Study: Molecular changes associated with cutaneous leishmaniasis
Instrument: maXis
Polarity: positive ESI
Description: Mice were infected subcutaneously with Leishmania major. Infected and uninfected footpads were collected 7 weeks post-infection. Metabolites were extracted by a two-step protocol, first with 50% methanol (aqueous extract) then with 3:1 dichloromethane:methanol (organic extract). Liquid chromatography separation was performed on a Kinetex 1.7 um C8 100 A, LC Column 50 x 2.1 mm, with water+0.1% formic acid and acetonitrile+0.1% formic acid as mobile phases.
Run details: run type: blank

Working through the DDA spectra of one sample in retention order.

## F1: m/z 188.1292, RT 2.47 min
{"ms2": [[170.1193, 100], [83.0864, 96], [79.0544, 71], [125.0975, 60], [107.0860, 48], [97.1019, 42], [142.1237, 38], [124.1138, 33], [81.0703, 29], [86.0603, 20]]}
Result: Likely formula C9H17NO3 ([M+H]+, ion C9H18NO3+).
Fragment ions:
  170.1193: C9H16NO2+ (loss of H2O)
  142.1237: C8H16NO+ (loss of CH2O2)
  125.0975: C8H13O+ (loss of CH5NO2)
  124.1138: C8H14N+ (loss of CH2O2 + H2O)
  107.0860: C8H11+ (loss of CH7NO3)
  97.1019: C7H13+ (loss of C2H5NO3)
  86.0603: C4H8NO+ (loss of C5H10O2)
  83.0864: C6H11+ (loss of C3H7NO3)
  81.0703: C6H9+ (loss of C3H9NO3)
  79.0544: C6H7+ (loss of C3H11NO3)
Chance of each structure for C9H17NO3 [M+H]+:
  9-amino-9-oxononanoic acid, NC(=O)CCCCCCCC(=O)O (0.20)
  something else (0.80)

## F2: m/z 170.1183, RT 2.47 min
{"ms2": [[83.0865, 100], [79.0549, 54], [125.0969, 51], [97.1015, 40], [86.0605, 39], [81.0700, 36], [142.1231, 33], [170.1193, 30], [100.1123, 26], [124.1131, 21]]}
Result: Composition C9H16NO2+; not identified further.
Fragment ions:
  170.1193: C9H16NO2+ (precursor)
  142.1231: C8H16NO+ (loss of CO)
  125.0969: C8H13O+ (loss of CH3NO)
  124.1131: C8H14N+ (loss of CH2O2)
  100.1123: C6H14N+ (loss of C3H2O2)
  97.1015: C7H13+ (loss of C2H3NO2)
  86.0605: C4H8NO+ (loss of C5H8O)
  83.0865: C6H11+ (loss of C3H5NO2)
  81.0700: C6H9+ (loss of C3H7NO2)
  79.0549: C6H7+ (loss of C3H9NO2)

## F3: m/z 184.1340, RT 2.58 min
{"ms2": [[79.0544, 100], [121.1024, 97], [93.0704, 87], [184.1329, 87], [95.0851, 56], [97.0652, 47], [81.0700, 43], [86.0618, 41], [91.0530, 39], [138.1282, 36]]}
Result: Composition C10H18NO2+; not identified further.
Fragment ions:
  184.1329: C10H18NO2+ (precursor)
  138.1282: C9H16N+ (loss of CH2O2)
  121.1024: C9H13+ (loss of CH5NO2)
  97.0652: C6H9O+ (loss of C4H9NO)
  95.0851: C7H11+ (loss of C3H7NO2)
  93.0704: C7H9+ (loss of C3H9NO2)
  91.0530: C7H7+ (loss of C3H11NO2)
  86.0618: C4H8NO+ (loss of C6H10O)
  81.0700: C6H9+ (loss of C4H9NO2)
  79.0544: C6H7+ (loss of C4H11NO2)
Chance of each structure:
  azacycloundecane-2,11-dione, O=C1CCCCCCCCC(=O)N1 as [M+H]+ (0.08)
  10-amino-10-oxodecanoic acid, NC(=O)CCCCCCCCC(=O)O as [M+H-H2O]+ (0.05)
  something else (0.87)

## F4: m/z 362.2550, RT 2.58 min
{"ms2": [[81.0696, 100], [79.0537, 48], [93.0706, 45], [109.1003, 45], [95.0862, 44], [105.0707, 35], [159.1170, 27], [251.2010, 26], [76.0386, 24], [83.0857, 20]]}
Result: Likely formula C18H35NO6 ([M+H]+, ion C18H36NO6+). Class: Carboxylic acids and derivatives.
Fragment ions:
  251.2010: C16H27O2+ (loss of C2H9NO4)
  159.1170: C12H15+
  109.1003: C8H13+
  105.0707: C8H9+
  95.0862: C7H11+
  93.0706: C7H9+
  83.0857: C6H11+
  81.0696: C6H9+
  79.0537: C6H7+
  76.0386: C2H6NO2+
Chance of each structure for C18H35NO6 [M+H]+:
  O=C(O)CNC(=O)CCCCCCCC(O)C(O)CCCCCCO (in silico) (0.12)
  something else (0.88)

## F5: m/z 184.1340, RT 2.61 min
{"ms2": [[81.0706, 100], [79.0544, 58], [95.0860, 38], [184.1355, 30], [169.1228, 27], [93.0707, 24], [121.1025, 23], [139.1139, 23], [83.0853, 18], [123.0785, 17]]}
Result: Composition C10H18NO2+; not identified further.
Fragment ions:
  184.1355: C10H18NO2+ (precursor)
  139.1139: C9H15O+ (loss of CH3NO)
  121.1025: C9H13+ (loss of CH5NO2)
  95.0860: C7H11+ (loss of C3H7NO2)
  93.0707: C7H9+ (loss of C3H9NO2)
  83.0853: C6H11+ (loss of C4H7NO2)
  81.0706: C6H9+ (loss of C4H9NO2)
  79.0544: C6H7+ (loss of C4H11NO2)

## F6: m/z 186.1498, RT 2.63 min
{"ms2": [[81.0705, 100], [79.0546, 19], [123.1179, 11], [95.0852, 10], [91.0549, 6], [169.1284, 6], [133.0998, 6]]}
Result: Composition C10H20NO2+; not identified further.
Fragment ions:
  133.0998: C10H13+ (loss of 2 H2O + NH3)
  123.1179: C9H15+ (loss of CH5NO2)
  95.0852: C7H11+ (loss of C3H9NO2)
  91.0549: C7H7+ (loss of C3H13NO2)
  81.0705: C6H9+ (loss of C4H11NO2)
  79.0546: C6H7+ (loss of C4H13NO2)
Chance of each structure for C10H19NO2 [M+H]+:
  Atagabalin, CC1CC(CN)(CC(=O)O)CC1C (0.26)
  something else (0.74)

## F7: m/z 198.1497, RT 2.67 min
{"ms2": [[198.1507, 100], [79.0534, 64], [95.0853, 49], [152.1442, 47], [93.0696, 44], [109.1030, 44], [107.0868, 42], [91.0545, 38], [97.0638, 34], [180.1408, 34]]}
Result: Composition C11H20NO2+; not identified further.
Fragment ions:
  198.1507: C11H20NO2+ (precursor)
  152.1442: C10H18N+ (loss of CH2O2)
  109.1030: C8H13+ (loss of C3H7NO2)
  107.0868: C8H11+ (loss of C3H9NO2)
  97.0638: C6H9O+ (loss of C5H11NO)
  95.0853: C7H11+ (loss of C4H9NO2)
  93.0696: C7H9+ (loss of C4H11NO2)
  91.0545: C7H7+ (loss of C4H13NO2)
  79.0534: C6H7+ (loss of C5H13NO2)

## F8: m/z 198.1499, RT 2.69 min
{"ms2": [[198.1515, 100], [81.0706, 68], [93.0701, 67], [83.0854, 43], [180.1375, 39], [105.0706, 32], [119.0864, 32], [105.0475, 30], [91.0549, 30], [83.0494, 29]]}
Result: Composition C11H20NO2+; not identified further.
Fragment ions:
  198.1515: C11H20NO2+ (precursor)
  180.1375: C11H18NO+ (loss of H2O)
  119.0864: C9H11+ (loss of C2H9NO2)
  105.0706: C8H9+ (loss of C3H11NO2)
  93.0701: C7H9+ (loss of C4H11NO2)
  91.0549: C7H7+ (loss of C4H13NO2)
  83.0854: C6H11+ (loss of C5H9NO2)
  83.0494: C5H7O+ (loss of C6H13NO)
  81.0706: C6H9+ (loss of C5H11NO2)
Chance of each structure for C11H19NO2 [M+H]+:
  Asenjonamide B, CCCCC=C(C)C(=O)C(C)C(N)=O (0.13)
  [(2E)-3,7-dimethylocta-2,6-dienyl] carbamate, CC(C)=CCCC(C)=CCOC(N)=O (0.04)
  something else (0.83)

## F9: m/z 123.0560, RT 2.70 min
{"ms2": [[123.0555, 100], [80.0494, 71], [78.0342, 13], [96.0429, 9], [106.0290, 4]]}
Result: Nicotinamide, NC(=O)c1cccnc1; C6H6N2O, [M+H]+. No standard was run. Class: Pyridines and derivatives.
Fragment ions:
  123.0555: C6H7N2O+ (precursor)
  106.0290: C6H4NO+ (loss of NH3)
  96.0429: C5H6NO+ (loss of HCN)
  80.0494: C5H6N+ (loss of HNCO)
  78.0342: C5H4N+ (loss of CH3NO)
Chance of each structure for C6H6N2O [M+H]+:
  Nicotinamide, NC(=O)c1cccnc1 (0.91)
  something else (0.09)

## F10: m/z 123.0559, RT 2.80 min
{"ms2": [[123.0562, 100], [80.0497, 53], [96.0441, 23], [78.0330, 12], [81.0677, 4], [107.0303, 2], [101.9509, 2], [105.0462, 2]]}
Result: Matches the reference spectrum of Nicotinamide. Formula C6H6N2O, ion [M+H]+, structure c1ccncc1C(N)=O. Alternative with the same formula: Isonicotinamide (NC(=O)c1ccncc1).
Fragment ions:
  123.0562: C6H7N2O+ (precursor)
  96.0441: C5H6NO+ (loss of HCN)
  80.0497: C5H6N+ (loss of HNCO)
  78.0330: C5H4N+ (loss of CH3NO)

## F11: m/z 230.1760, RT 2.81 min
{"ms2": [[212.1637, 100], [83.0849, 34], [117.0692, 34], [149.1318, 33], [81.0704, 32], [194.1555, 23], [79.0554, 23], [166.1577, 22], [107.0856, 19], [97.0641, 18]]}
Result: Composition C12H24NO3+; not identified further.
Fragment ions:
  212.1637: C12H22NO2+ (loss of H2O)
  194.1555: C12H20NO+ (loss of 2 H2O)
  166.1577: C11H20N+ (loss of CH2O2 + H2O)
  149.1318: C11H17+ (loss of CH7NO3)
  117.0692: C9H9+ (loss of C3H15NO3)
  107.0856: C8H11+ (loss of C4H13NO3)
  97.0641: C6H9O+ (loss of C6H15NO2)
  83.0849: C6H11+ (loss of C6H13NO3)
  81.0704: C6H9+ (loss of C6H15NO3)
  79.0554: C6H7+ (loss of C6H17NO3)

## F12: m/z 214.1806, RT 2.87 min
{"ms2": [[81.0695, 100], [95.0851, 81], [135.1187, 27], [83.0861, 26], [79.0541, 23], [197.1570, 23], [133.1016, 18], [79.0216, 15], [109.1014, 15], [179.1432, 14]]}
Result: Composition C12H24NO2+; not identified further.
Fragment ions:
  179.1432: C12H19O+ (loss of H2O + NH3)
  135.1187: C10H15+ (loss of C2H9NO2)
  133.1016: C10H13+ (loss of C2H11NO2)
  109.1014: C8H13+ (loss of C4H11NO2)
  95.0851: C7H11+ (loss of C5H13NO2)
  83.0861: C6H11+ (loss of C6H13NO2)
  81.0695: C6H9+ (loss of C6H15NO2)
  79.0541: C6H7+ (loss of C6H17NO2)

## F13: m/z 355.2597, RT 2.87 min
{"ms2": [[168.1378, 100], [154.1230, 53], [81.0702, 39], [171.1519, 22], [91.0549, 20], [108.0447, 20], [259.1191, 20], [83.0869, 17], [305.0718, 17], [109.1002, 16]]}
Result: Composition C19H35N2O4+; not identified further.
Fragment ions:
  168.1378: C10H18NO+ (loss of C9H17NO3)
  154.1230: C9H16NO+
  109.1002: C8H13+
  108.0447: C6H6NO+
  91.0549: C7H7+
  83.0869: C6H11+
  81.0702: C6H9+

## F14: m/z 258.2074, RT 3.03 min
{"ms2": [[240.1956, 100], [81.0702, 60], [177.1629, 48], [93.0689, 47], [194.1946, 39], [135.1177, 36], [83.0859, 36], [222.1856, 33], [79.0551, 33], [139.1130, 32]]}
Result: Likely formula C14H27NO3 ([M+H]+, ion C14H28NO3+).
Fragment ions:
  240.1956: C14H26NO2+ (loss of H2O)
  222.1856: C14H24NO+ (loss of 2 H2O)
  177.1629: C13H21+ (loss of CH7NO3)
  139.1130: C9H15O+ (loss of C5H13NO2)
  135.1177: C10H15+ (loss of C4H13NO3)
  93.0689: C7H9+ (loss of C7H19NO3)
  83.0859: C6H11+ (loss of C8H17NO3)
  81.0702: C6H9+ (loss of C8H19NO3)
  79.0551: C6H7+ (loss of C8H21NO3)

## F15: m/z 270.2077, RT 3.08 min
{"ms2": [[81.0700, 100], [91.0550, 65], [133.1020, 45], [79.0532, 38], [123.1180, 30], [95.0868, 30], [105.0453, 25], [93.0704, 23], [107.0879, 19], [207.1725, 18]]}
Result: Composition C15H28NO3+; not identified further.
Fragment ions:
  207.1725: C14H23O+ (loss of CH5NO2)
  133.1020: C10H13+ (loss of C5H15NO3)
  123.1180: C9H15+ (loss of C6H13NO3)
  95.0868: C7H11+ (loss of C8H17NO3)
  93.0704: C7H9+ (loss of C8H19NO3)
  91.0550: C7H7+ (loss of C8H21NO3)
  81.0700: C6H9+ (loss of C9H19NO3)
  79.0532: C6H7+ (loss of C9H21NO3)

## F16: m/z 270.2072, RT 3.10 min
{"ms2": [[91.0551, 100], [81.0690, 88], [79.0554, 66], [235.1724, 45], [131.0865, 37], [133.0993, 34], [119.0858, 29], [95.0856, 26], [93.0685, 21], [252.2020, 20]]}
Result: Composition C15H28NO3+; not identified further.
Fragment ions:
  235.1724: C15H23O2+ (loss of H2O + NH3)
  131.0865: C10H11+ (loss of C5H17NO3)
  119.0858: C9H11+ (loss of C6H17NO3)
  95.0856: C7H11+ (loss of C8H17NO3)
  93.0685: C7H9+ (loss of C8H19NO3)
  91.0551: C7H7+ (loss of C8H21NO3)
  81.0690: C6H9+ (loss of C9H19NO3)
  79.0554: C6H7+ (loss of C9H21NO3)

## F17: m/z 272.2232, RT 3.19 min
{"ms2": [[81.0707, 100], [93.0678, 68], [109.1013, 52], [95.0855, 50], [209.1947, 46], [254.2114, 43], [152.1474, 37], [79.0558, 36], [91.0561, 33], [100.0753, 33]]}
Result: Composition C15H30NO3+; not identified further.
Fragment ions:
  254.2114: C15H28NO2+ (loss of H2O)
  109.1013: C8H13+ (loss of C7H17NO3)
  100.0753: C5H10NO+ (loss of C10H20O2)
  95.0855: C7H11+ (loss of C8H19NO3)
  91.0561: C7H7+ (loss of C8H23NO3)
  81.0707: C6H9+ (loss of C9H21NO3)
  79.0558: C6H7+ (loss of C9H23NO3)

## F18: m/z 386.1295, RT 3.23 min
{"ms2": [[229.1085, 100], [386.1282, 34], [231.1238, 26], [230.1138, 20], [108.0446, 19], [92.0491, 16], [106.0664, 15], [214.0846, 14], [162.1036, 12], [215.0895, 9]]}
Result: Likely formula C18H19N5O3S ([M+H]+, ion C18H20N5O3S+).
Fragment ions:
  386.1282: C18H20N5O3S+ (precursor)
  231.1238: C12H15N4O+ (loss of C6H5NO2S)
  229.1085: C12H13N4O+ (loss of C6H7NO2S)
  215.0895: C14H15S+ (loss of C4H5N5O3)
  162.1036: C9H12N3+
  108.0446: C6H6NO+
  106.0664: C7H8N+
  92.0491: C6H6N+
Chance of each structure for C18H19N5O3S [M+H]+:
  COc1cc(NS(=O)(=O)c2ccc(N)cc2)nc(N(C)c2ccccc2)n1 (in silico) (0.10)
  something else (0.90)

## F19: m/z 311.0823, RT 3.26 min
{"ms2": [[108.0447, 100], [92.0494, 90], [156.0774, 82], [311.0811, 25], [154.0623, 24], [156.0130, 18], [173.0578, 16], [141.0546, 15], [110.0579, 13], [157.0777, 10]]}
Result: Tentative: Sulfadimethoxine (C12H14N4O4S, [M+H]+), COc1cc(NS(=O)(=O)c2ccc(N)cc2)nc(OC)n1, or a close isomer. (Benzene and substituted derivatives).
Fragment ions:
  311.0811: C12H15N4O4S+ (precursor)
  173.0578: C6H9N2O4+ (loss of C6H6N2S)
  156.0774: C6H10N3O2+ (loss of C6H5NO2S)
  156.0130: C6H6NO2S+ (loss of C6H9N3O2)
  154.0623: C6H8N3O2+ (loss of C6H7NO2S)
  141.0546: C7H9O3+ (loss of C5H6N4OS)
  108.0447: C6H6NO+
  92.0494: C6H6N+

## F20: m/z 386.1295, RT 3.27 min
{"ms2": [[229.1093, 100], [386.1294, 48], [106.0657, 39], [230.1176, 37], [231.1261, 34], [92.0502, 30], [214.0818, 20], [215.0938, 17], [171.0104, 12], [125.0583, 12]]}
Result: Likely formula C18H19N5O3S ([M+H]+, ion C18H20N5O3S+).
Fragment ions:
  386.1294: C18H20N5O3S+ (precursor)
  231.1261: C12H15N4O+ (loss of C6H5NO2S)
  230.1176: C14H16NO2+ (loss of C4H4N4OS)
  229.1093: C12H13N4O+ (loss of C6H7NO2S)
  215.0938: C11H11N4O+ (loss of C7H9NO2S)
  171.0104: C7H7O3S+
  106.0657: C7H8N+
  92.0502: C6H6N+
Chance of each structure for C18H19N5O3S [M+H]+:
  COc1cc(NS(=O)(=O)c2ccc(N)cc2)nc(N(C)c2ccccc2)n1 (in silico) (0.10)
  something else (0.90)

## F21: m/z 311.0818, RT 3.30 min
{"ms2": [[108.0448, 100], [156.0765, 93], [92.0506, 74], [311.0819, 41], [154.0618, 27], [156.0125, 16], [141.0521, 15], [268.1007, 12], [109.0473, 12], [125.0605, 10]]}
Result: Formula C12H14N4O4S, ion [M+H]+. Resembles Sulfadimethoxine (COc1cc(NS(=O)(=O)c2ccc(N)cc2)nc(OC)n1) but not peak for peak; possibly an isomer. Class: Benzenoids > Benzene and substituted derivatives.
Fragment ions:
  311.0819: C12H15N4O4S+ (precursor)
  156.0765: C6H10N3O2+ (loss of C6H5NO2S)
  156.0125: C6H6NO2S+ (loss of C6H9N3O2)
  154.0618: C6H8N3O2+ (loss of C6H7NO2S)
  125.0605: C7H9O2+ (loss of C5H6N4O2S)
  108.0448: C6H6NO+
  92.0506: C6H6N+

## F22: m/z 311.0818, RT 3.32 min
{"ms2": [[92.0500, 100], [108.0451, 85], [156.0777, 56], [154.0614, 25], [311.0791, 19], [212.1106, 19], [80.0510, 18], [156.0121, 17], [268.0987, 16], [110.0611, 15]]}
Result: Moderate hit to Sulfadimethoxine, COc1cc(NS(=O)(=O)c2ccc(N)cc2)nc(OC)n1; C12H14N4O4S as [M+H]+. The formula is firmer than the structure.
Fragment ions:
  311.0791: C12H15N4O4S+ (precursor)
  156.0777: C6H10N3O2+ (loss of C6H5NO2S)
  156.0121: C6H6NO2S+ (loss of C6H9N3O2)
  154.0614: C6H8N3O2+ (loss of C6H7NO2S)
  110.0611: C6H8NO+
  108.0451: C6H6NO+
  92.0500: C6H6N+

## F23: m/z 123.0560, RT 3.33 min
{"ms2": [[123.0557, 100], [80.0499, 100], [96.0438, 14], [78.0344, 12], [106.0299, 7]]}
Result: Nicotinamide, NC(=O)c1cccnc1; C6H6N2O, [M+H]+. No standard was run. Class: Pyridines and derivatives.
Fragment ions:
  123.0557: C6H7N2O+ (precursor)
  106.0299: C6H4NO+ (loss of NH3)
  96.0438: C5H6NO+ (loss of HCN)
  80.0499: C5H6N+ (loss of HNCO)
  78.0344: C5H4N+ (loss of CH3NO)
Chance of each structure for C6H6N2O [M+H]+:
  Nicotinamide, NC(=O)c1cccnc1 (0.90)
  something else (0.10)

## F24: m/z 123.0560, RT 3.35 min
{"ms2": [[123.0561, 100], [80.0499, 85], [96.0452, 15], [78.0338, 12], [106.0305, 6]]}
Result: Composition C6H7N2O+; not identified further. Class: Pyridines and derivatives.
Fragment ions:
  123.0561: C6H7N2O+ (precursor)
  106.0305: C6H4NO+ (loss of NH3)
  96.0452: C5H6NO+ (loss of HCN)
  80.0499: C5H6N+ (loss of HNCO)
  78.0338: C5H4N+ (loss of CH3NO)

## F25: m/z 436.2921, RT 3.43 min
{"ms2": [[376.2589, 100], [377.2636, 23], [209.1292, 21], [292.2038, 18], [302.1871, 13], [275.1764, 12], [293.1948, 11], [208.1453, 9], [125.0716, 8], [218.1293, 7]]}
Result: Unassigned.

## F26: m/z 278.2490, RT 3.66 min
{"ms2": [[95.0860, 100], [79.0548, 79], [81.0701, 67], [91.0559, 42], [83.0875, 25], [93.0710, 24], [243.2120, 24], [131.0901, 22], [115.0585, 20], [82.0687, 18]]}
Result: Composition C18H32NO+; not identified further.
Fragment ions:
  243.2120: C18H27+ (loss of H2O + NH3)
  95.0860: C7H11+ (loss of C11H21NO)
  93.0710: C7H9+ (loss of C11H23NO)
  91.0559: C7H7+ (loss of C11H25NO)
  83.0875: C6H11+ (loss of C12H21NO)
  81.0701: C6H9+ (loss of C12H23NO)
  79.0548: C6H7+ (loss of C12H25NO)

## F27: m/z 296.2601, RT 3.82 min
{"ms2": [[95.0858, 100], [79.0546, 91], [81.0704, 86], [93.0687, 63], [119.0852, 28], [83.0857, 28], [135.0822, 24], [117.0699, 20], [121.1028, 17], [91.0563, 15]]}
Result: Composition C18H34NO2+; not identified further.
Fragment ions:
  135.0822: C9H11O+ (loss of C9H23NO)
  121.1028: C9H13+ (loss of C9H21NO2)
  119.0852: C9H11+ (loss of C9H23NO2)
  117.0699: C9H9+ (loss of C9H25NO2)
  95.0858: C7H11+
  93.0687: C7H9+
  91.0563: C7H7+
  83.0857: C6H11+
  81.0704: C6H9+
  79.0546: C6H7+

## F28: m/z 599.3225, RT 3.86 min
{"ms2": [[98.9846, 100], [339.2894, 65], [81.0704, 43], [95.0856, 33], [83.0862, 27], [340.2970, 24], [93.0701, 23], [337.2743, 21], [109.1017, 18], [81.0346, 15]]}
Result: Likely formula C27H51O12P ([M+H]+, ion C27H52O12P+). Class: Glycerophospholipids.
Fragment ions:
  339.2894: C21H39O3+
  337.2743: C21H37O3+
  109.1017: C8H13+
  98.9846: H4O4P+
  95.0856: C7H11+
  93.0701: C7H9+
  83.0862: C6H11+
  81.0704: C6H9+
  81.0346: C5H5O+

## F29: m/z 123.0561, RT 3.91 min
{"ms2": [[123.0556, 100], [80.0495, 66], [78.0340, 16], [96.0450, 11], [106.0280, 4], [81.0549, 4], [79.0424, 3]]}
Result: Composition C6H7N2O+; not identified further. Class: Pyridines and derivatives.
Fragment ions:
  123.0556: C6H7N2O+ (precursor)
  106.0280: C6H4NO+ (loss of NH3)
  96.0450: C5H6NO+ (loss of HCN)
  80.0495: C5H6N+ (loss of HNCO)
  78.0340: C5H4N+ (loss of CH3NO)

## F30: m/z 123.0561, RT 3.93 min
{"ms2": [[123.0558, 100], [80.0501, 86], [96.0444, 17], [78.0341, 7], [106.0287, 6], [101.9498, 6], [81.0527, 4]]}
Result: Composition C6H7N2O+; not identified further.
Fragment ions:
  123.0558: C6H7N2O+ (precursor)
  106.0287: C6H4NO+ (loss of NH3)
  96.0444: C5H6NO+ (loss of HCN)
  80.0501: C5H6N+ (loss of HNCO)
  78.0341: C5H4N+ (loss of CH3NO)

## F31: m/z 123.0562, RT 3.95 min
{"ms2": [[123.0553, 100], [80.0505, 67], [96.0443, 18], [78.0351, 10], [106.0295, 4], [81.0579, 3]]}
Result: Composition C6H7N2O+; not identified further.
Fragment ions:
  123.0553: C6H7N2O+ (precursor)
  106.0295: C6H4NO+ (loss of NH3)
  96.0443: C5H6NO+ (loss of HCN)
  80.0505: C5H6N+ (loss of HNCO)
  78.0351: C5H4N+ (loss of CH3NO)

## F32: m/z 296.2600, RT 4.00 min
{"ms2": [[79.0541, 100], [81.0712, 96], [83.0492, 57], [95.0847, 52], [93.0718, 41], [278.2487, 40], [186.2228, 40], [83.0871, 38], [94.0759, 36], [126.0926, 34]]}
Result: Composition C18H34NO2+; not identified further.
Fragment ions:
  278.2487: C18H32NO+ (loss of H2O)
  186.2228: C12H28N+ (loss of C6H6O2)
  126.0926: C7H12NO+ (loss of C11H22O)
  95.0847: C7H11+
  93.0718: C7H9+
  83.0871: C6H11+
  83.0492: C5H7O+
  81.0712: C6H9+
  79.0541: C6H7+

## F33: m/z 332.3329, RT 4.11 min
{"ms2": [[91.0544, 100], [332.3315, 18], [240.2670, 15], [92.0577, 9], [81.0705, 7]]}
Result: [M]+ of C23H42N: Benzyl-dimethyl-tetradecylammonium, CCCCCCCCCCCCCC[N+](C)(C)Cc1ccccc1, or an isomer much like it.
Fragment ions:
  332.3315: C23H42N+ (precursor)
  240.2670: C16H34N+ (loss of C7H8)
  91.0544: C7H7+
  81.0705: C6H9+
Chance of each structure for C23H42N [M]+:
  Benzyl-dimethyl-tetradecylammonium, CCCCCCCCCCCCCC[N+](C)(C)Cc1ccccc1 (0.93)
  something else (0.07)

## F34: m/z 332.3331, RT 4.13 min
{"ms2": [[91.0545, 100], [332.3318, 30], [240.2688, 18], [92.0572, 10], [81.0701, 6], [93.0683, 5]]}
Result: [M]+ of C23H42N: Benzyl-dimethyl-tetradecylammonium, CCCCCCCCCCCCCC[N+](C)(C)Cc1ccccc1, or an isomer much like it. Class: Benzene and substituted derivatives.
Fragment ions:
  332.3318: C23H42N+ (precursor)
  240.2688: C16H34N+ (loss of C7H8)
  93.0683: C7H9+
  91.0545: C7H7+
  81.0701: C6H9+
Chance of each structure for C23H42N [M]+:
  Benzyl-dimethyl-tetradecylammonium, CCCCCCCCCCCCCC[N+](C)(C)Cc1ccccc1 (0.92)
  something else (0.08)

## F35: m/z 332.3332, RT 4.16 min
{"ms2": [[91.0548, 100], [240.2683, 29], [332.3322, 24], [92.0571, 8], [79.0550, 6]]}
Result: [M]+ of C23H42N: Benzyl-dimethyl-tetradecylammonium, CCCCCCCCCCCCCC[N+](C)(C)Cc1ccccc1, or an isomer much like it.
Fragment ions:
  332.3322: C23H42N+ (precursor)
  240.2683: C16H34N+ (loss of C7H8)
  91.0548: C7H7+
  79.0550: C6H7+
Chance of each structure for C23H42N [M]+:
  Benzyl-dimethyl-tetradecylammonium, CCCCCCCCCCCCCC[N+](C)(C)Cc1ccccc1 (0.92)
  something else (0.08)

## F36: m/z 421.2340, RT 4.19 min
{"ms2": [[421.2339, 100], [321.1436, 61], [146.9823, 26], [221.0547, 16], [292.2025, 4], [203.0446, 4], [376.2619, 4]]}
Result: Tentative: Tri(butoxyethyl)phosphate (C18H39O7P, [M+Na]+), C(COCCCC)OP(=O)(OCCOCCCC)OCCOCCCC, or a close isomer. Compound class: Organic phosphoric acids and derivatives.
Fragment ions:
  421.2339: C18H39NaO7P+ (precursor)
  321.1436: C12H27NaO6P+ (loss of C6H12O)
  221.0547: C6H15NaO5P+
  203.0446: C6H13NaO4P+
  146.9823: C2H5NaO4P+

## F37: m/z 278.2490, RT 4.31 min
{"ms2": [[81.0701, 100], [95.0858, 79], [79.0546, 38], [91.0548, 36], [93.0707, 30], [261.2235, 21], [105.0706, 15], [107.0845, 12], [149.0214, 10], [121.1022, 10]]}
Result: Composition C18H32NO+; not identified further.
Fragment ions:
  261.2235: C18H29O+ (loss of NH3)
  121.1022: C9H13+ (loss of C9H19NO)
  107.0845: C8H11+ (loss of C10H21NO)
  105.0706: C8H9+ (loss of C10H23NO)
  95.0858: C7H11+ (loss of C11H21NO)
  93.0707: C7H9+ (loss of C11H23NO)
  91.0548: C7H7+ (loss of C11H25NO)
  81.0701: C6H9+ (loss of C12H23NO)
  79.0546: C6H7+ (loss of C12H25NO)

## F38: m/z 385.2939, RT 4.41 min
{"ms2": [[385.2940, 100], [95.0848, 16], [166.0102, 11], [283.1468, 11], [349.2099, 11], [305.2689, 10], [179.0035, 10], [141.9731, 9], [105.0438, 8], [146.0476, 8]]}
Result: No annotation.
